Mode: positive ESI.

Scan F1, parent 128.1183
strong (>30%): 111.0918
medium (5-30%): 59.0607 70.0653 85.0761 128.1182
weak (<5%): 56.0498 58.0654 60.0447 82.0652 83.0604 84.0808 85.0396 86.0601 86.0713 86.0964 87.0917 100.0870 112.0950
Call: Composition C6H14N3+; not identified further. (p = 1.00). Retention time: 10.4 min.
Candidates for C6H13N3 [M+H]+, with the chance of each: 2-(2-methyl-4,5-dihydroimidazol-1-yl)ethanamine, CC1=NCCN1CCN 0.10 | not listed 0.90
Peaks: m/z 128.1182 precursor | m/z 111.0918 C6H11N2+ | m/z 85.0761 C4H9N2+ | m/z 70.0653 C4H8N+ | m/z 59.0607 C2H7N2+

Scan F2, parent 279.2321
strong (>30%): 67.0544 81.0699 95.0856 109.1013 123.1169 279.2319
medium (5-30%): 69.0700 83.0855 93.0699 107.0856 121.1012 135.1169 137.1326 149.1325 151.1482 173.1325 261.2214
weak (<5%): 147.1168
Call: Composition C18H31O2+; not identified further. Likely class: Fatty Acyls. (p = 1.00). Retention time: 10.4 min.
Peaks: m/z 279.2319 precursor | m/z 261.2214 C18H29O+ | m/z 151.1482 C11H19+ | m/z 149.1325 C11H17+ | m/z 147.1168 C11H15+ | m/z 137.1326 C10H17+ | m/z 135.1169 C10H15+ | m/z 123.1169 C9H15+ | m/z 121.1012 C9H13+ | m/z 109.1013 C8H13+ | m/z 107.0856 C8H11+ | m/z 95.0856 C7H11+ | m/z 93.0699 C7H9+ | m/z 83.0855 C6H11+ | m/z 81.0699 C6H9+ | m/z 69.0700 C5H9+ | m/z 67.0544 C5H7+

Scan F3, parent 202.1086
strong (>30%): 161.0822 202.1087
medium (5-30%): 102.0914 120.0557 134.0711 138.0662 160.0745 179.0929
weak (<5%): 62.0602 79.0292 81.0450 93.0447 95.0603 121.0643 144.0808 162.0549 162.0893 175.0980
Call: Composition C10H12N5+; not identified further. (p = 0.99). Retention time: 10.4 min.
Peaks: m/z 202.1087 precursor | m/z 161.0822 C8H9N4+ | m/z 160.0745 C8H8N4+• | m/z 134.0711 C7H8N3+ | m/z 120.0557 C6H6N3+ | m/z 93.0447 C5H5N2+

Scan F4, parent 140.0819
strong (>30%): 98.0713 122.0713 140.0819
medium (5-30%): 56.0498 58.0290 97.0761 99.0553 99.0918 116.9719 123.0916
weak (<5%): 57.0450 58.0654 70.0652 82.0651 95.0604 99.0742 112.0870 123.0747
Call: Composition C6H10N3O+; not identified further. (p = 0.99). Retention time: 10.4 min.
Peaks: m/z 140.0819 precursor | m/z 122.0713 C6H8N3+ | m/z 99.0553 C4H7N2O+ | m/z 98.0713 C4H8N3+ | m/z 97.0761 C5H9N2+ | m/z 95.0604 C5H7N2+ | m/z 58.0290 C2H4NO+ | m/z 56.0498 C3H6N+

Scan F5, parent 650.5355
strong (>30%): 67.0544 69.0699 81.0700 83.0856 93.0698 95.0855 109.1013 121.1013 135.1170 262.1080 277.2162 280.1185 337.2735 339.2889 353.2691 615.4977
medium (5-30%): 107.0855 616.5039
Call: Composition C39H72NO6+; not identified further. Likely class: Glycerolipids. (p = 0.98). Retention time: 10.4 min.
Peaks: m/z 615.4977 C39H67O5+ | m/z 353.2691 C21H37O4+ | m/z 339.2889 C21H39O3+ | m/z 337.2735 C21H37O3+ | m/z 280.1185 C14H18NO5+ | m/z 277.2162 C18H29O2+ | m/z 262.1080 C14H16NO4+ | m/z 135.1170 C10H15+ | m/z 121.1013 C9H13+ | m/z 109.1013 C8H13+ | m/z 107.0855 C8H11+ | m/z 95.0855 C7H11+ | m/z 93.0698 C7H9+ | m/z 83.0856 C6H11+ | m/z 81.0700 C6H9+ | m/z 69.0699 C5H9+ | m/z 67.0544 C5H7+

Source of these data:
Sample origin: Alternaria
Acquired on: Q Exactive
This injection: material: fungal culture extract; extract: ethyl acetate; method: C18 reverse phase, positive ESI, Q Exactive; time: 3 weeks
Study: Chemical and Genetic Fungal Diversity
Repository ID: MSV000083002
